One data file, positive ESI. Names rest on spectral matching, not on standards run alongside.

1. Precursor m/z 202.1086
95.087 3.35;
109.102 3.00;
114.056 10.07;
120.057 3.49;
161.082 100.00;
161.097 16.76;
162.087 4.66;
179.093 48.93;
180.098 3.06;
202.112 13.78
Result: Ion formula C10H12N5+; adduct and structure open. RT 0.3 min.

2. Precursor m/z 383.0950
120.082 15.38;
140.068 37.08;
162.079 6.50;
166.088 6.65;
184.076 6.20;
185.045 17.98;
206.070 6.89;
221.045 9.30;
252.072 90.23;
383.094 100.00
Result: No annotation. RT 0.8 min.

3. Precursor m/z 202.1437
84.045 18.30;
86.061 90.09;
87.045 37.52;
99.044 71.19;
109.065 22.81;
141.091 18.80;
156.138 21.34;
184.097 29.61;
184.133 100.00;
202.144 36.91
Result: Main product ions: 184.133 C10H18NO2+, 156.138 C9H18NO+, 109.065 C7H9O+, 99.044 C5H7O2+, 87.045 C4H7O2+, 86.061 C4H8NO+. Ion C10H20NO3+, likely [M+H]+ of C10H19NO3; structure open. RT 0.8 min.

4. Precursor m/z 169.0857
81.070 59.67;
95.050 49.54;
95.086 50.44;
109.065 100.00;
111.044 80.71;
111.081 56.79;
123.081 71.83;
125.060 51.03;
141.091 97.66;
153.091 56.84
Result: Peaks explained: 141.091 C8H13O2+, 123.081 C8H11O+, 111.044 C6H7O2+, 109.065 C7H9O+. The ion is best explained as C9H13O3+. RT 0.7 min.

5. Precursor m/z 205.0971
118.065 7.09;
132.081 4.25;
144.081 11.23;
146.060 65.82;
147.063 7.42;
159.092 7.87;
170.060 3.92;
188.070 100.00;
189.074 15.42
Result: Assigned ions: 188.070 C11H10NO2+, 159.092 C10H11N2+, 146.060 C9H8NO+, 144.081 C10H10N+. C11H12N2O2, seen as [M+H]+. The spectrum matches Tryptophan, C(=O)(O)C(N)Cc1c[nH]c2ccccc12 (MSI level 2). Could also be O=C(O)CNCc1c[nH]c2ccccc12. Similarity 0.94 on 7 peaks. RT 0.9 min.

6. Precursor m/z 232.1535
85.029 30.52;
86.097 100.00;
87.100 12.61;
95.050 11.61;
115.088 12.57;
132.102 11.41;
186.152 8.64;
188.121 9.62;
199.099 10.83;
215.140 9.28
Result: Main product ions: 132.102 C6H14NO2+, 95.050 C6H7O+, 86.097 C5H12N+, 85.029 C4H5O2+. Ion formula C11H22NO4+; adduct and structure open. RT 0.9 min.

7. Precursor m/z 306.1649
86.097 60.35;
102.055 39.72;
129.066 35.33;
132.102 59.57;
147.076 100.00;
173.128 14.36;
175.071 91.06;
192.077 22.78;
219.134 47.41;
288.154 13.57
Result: Peaks explained: 175.071 C6H11N2O4+, 147.076 C5H11N2O3+, 86.097 C5H12N+. Ion C12H24N3O6+, likely [M+H]+ of C12H23N3O6; structure open. RT 0.6 min.
Chance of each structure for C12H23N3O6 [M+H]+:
- Ser-Ser-Leu, CC(C)CC(NC(=O)C(CO)NC(=O)C(N)CO)C(=O)O (0.49)
- Ser-Ser-Ile, CCC(C)C(NC(=O)C(CO)NC(=O)C(N)CO)C(=O)O (0.10)
- something else (0.41)

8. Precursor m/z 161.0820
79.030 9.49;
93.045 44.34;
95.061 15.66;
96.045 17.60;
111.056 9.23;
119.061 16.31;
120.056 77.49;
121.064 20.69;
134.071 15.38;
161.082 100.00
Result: Fragments: 120.056 C6H6N3+, 119.061 C7H7N2+, 95.061 C5H7N2+, 93.045 C5H5N2+. Ion formula C8H9N4+; adduct and structure open. RT 0.3 min.

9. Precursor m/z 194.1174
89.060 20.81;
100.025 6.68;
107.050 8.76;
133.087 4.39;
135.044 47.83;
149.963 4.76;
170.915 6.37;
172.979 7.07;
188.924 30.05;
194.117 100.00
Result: Ion formula C11H16NO2+; adduct and structure open. RT 0.2 min.

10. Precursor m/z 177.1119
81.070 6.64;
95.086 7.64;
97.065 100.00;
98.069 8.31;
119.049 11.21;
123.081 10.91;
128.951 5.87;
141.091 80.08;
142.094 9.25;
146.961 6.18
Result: Assigned ions: 141.091 C8H13O2+, 97.065 C6H9O+. Ion C8H17O4+, likely [M+H]+ of C8H16O4; structure open. RT 0.7 min.
Chance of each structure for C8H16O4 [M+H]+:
- CC(O)C1(O)CCC(O)OC1C (in silico) (0.18)
- 2,3-Dihydropyrenophorolic acid, CC(O)CCC(O)CCC(=O)O (0.04)
- something else (0.78)

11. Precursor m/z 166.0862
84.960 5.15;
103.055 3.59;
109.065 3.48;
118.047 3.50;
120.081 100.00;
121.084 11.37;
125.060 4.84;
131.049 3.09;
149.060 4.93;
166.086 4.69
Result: Fragments: 149.060 C9H9O2+, 125.060 C7H9O2+, 120.081 C8H10N+. Ion formula C9H12NO2+; adduct and structure open. RT 0.9 min.

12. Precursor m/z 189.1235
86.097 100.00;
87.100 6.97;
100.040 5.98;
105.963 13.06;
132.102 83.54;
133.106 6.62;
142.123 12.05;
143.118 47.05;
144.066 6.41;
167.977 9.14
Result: Assigned ions: 132.102 C6H14NO2+, 86.097 C5H12N+. Ion formula C8H17N2O3+; adduct and structure open. RT 0.7 min.

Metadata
Source: Homo sapiens
Mass spectrometer: Q Exactive
Preparation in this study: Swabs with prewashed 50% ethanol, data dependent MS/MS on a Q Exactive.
Material: skin or object surface swab
Extract: 50% ethanol swab
Title: MS Group 4 Person 4.1 through 4.4
